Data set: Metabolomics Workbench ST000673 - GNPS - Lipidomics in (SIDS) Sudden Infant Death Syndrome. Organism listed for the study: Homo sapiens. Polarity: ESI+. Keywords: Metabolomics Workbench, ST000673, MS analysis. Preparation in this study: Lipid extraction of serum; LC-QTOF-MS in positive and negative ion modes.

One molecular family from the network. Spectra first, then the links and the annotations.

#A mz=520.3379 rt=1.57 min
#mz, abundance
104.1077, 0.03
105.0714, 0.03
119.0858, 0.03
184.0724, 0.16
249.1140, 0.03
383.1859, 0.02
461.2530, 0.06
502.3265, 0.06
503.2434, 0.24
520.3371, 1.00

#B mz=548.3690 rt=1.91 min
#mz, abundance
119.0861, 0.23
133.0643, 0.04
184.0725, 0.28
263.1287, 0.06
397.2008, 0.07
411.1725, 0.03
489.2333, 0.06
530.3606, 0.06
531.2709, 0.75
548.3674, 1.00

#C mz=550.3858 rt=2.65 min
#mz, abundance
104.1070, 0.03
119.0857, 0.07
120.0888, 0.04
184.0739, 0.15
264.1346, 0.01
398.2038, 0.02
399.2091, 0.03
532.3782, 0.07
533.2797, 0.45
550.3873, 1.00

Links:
B to C: +2.0168, +H2
A to B: +28.0311, +C2H4

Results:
C: LPC 20:1, C28H56NO7P, [M+H]+; lysophosphatidylcholine by its class-specific fragments.
B: Level 3: LPC 20:2 | C28H54NO7P | [M+H]+.
A: Fragments are those of a lysophosphatidylcholine. Mass fits LPC 18:2, C26H50NO7P, as [M+H]+. Double-bond position and branching are not determined.
